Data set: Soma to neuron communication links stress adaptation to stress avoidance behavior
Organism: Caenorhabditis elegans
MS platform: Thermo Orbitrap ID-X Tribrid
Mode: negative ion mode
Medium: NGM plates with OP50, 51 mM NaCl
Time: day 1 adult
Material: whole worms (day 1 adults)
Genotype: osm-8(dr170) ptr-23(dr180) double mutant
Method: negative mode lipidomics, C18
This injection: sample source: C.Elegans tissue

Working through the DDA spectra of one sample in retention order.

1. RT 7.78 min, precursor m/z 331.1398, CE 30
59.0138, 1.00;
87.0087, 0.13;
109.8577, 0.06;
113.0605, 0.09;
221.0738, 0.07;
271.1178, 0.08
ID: Fragment formulas: 271.1178 C13H19O6-, 113.0605 C6H9O2-, 87.0087 C3H3O3-, 59.0138 C2H3O2-. Composition C15H23O8-; not identified further.

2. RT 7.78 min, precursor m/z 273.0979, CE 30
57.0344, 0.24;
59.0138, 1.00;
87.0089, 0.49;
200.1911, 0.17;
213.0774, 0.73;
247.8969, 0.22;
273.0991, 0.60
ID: Composition C12H17O7-; not identified further.

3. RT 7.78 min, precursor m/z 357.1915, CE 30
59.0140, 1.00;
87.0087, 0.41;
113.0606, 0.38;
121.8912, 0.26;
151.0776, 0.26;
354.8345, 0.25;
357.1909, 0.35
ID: Assigned ions: 113.0606 C6H9O2-, 87.0087 C3H3O3-, 59.0140 C2H3O2-. Composition C18H29O7-; not identified further.

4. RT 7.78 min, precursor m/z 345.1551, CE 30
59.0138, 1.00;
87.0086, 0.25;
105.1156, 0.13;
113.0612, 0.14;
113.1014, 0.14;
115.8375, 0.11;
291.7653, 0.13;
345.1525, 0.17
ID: Fragment formulas: 113.0612 C6H9O2-, 87.0086 C3H3O3-, 59.0138 C2H3O2-. Composition C16H25O8-; not identified further.

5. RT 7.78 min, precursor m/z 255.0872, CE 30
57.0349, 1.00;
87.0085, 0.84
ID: Fragments: 87.0085 C3H3O3-, 57.0349 C3H5O-. Composition C12H15O6-; not identified further.

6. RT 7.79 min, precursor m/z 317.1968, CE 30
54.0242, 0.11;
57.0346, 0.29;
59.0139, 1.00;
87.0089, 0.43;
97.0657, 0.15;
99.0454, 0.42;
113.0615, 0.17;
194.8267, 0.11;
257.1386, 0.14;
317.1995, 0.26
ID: Fragments: 99.0454 C5H7O2-, 87.0089 C3H3O3-, 59.0139 C2H3O2-. Composition C16H29O6-; not identified further.

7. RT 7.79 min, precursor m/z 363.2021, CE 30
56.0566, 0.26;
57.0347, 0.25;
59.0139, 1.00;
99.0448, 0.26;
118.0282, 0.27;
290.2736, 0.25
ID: Assigned ions: 99.0448 C5H7O2-, 59.0139 C2H3O2-, 57.0347 C3H5O-. Composition C17H31O8-; not identified further.

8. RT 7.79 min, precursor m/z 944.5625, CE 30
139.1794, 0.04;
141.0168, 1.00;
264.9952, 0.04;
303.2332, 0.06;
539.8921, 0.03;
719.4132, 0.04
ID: Not annotated.

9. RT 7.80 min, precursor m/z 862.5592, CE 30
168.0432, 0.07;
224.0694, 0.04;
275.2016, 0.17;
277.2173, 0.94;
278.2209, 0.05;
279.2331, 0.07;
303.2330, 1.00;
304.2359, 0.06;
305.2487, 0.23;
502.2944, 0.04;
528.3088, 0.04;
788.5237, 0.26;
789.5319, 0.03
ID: Fragments: 788.5237 C45H75NO8P-, 303.2330 C20H31O2-, 277.2173 C18H29O2-. Head-group and chain ions give phosphatidylcholine: PC 18:3_20:4, C46H78NO8P, [M+CH3COO]-. Chain lengths come from the fragments; sn-positions and double-bond positions are open.

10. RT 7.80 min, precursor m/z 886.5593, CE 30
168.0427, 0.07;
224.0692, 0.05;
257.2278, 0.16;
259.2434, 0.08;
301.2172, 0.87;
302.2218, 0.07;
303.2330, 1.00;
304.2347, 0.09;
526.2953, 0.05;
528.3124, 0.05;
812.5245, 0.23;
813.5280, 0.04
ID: Main product ions: 812.5245 C47H75NO8P-, 303.2330 C20H31O2-, 301.2172 C20H29O2-. Fragments are those of a phosphatidylcholine. Mass fits PC 20:4_20:5, C48H78NO8P, as [M+CH3COO]-. Double-bond positions are not determined.

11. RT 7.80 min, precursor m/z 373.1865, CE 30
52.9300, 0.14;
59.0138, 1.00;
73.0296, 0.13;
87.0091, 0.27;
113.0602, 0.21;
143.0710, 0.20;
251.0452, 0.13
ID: Fragment formulas: 113.0602 C6H9O2-, 87.0091 C3H3O3-, 59.0138 C2H3O2-. Composition C18H29O8-; not identified further.

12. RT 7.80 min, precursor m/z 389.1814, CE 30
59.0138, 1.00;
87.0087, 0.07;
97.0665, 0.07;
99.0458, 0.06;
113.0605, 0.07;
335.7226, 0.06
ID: Fragments: 97.0665 C6H9O-, 59.0138 C2H3O2-. Composition C18H29O9-; not identified further.

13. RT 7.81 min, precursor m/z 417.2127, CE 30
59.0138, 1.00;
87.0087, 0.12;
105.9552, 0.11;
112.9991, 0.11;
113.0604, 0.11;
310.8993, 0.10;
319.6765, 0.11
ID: Main product ions: 113.0604 C6H9O2-, 87.0087 C3H3O3-, 59.0138 C2H3O2-. Composition C20H33O9-; not identified further.

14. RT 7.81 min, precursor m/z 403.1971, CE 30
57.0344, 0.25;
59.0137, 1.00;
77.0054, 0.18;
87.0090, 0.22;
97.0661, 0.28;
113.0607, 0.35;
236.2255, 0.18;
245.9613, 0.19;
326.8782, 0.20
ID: Fragment formulas: 113.0607 C6H9O2-, 97.0661 C6H9O-, 59.0137 C2H3O2-. Composition C19H31O9-; not identified further.

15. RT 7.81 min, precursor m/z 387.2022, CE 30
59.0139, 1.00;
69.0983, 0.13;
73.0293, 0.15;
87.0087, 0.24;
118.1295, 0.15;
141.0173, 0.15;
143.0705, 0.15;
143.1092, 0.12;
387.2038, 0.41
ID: Peaks explained: 87.0087 C3H3O3-, 73.0293 C3H5O2-, 59.0139 C2H3O2-. Composition C19H31O8-; not identified further.

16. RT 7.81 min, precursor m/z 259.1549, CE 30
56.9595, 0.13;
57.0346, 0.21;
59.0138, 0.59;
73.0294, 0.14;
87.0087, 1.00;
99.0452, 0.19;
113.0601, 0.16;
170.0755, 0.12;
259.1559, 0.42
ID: Main product ions: 99.0452 C5H7O2-, 87.0087 C3H3O3-, 59.0138 C2H3O2-, 57.0346 C3H5O-. Composition C13H23O5-; not identified further.

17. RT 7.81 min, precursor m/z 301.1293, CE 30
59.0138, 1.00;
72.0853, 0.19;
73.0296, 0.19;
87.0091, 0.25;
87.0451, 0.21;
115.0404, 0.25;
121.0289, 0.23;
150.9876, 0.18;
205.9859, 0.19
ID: Composition C14H21O7-; not identified further.

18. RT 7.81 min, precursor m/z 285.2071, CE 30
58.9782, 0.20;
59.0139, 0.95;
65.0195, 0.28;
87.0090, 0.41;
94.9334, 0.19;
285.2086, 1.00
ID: Peaks explained: 87.0090 C3H3O3-, 59.0139 C2H3O2-. Composition C16H29O4-; not identified further.

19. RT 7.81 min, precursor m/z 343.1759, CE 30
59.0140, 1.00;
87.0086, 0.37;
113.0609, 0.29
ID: Assigned ions: 113.0609 C6H9O2-, 87.0086 C3H3O3-, 59.0140 C2H3O2-. Composition C17H27O7-; not identified further.

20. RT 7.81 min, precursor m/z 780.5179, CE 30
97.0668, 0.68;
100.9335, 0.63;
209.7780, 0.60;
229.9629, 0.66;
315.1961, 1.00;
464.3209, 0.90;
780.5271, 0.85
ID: No confident match or formula.

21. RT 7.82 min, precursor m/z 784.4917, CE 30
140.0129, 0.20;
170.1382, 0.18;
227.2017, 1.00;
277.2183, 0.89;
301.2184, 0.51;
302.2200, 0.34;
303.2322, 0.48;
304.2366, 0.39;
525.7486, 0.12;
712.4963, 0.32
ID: Main product ions: 303.2322 C20H31O2-, 227.2017 C14H27O2-. phosphatidylethanolamine; PE 20:4_20:5; C45H72NO8P; [M-H]-. Double-bond positions are not determined.

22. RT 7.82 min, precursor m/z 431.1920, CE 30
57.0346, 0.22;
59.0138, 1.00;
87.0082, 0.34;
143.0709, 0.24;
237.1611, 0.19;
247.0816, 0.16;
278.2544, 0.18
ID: Fragments: 87.0082 C3H3O3-, 59.0138 C2H3O2-. Composition C20H31O10-; not identified further.
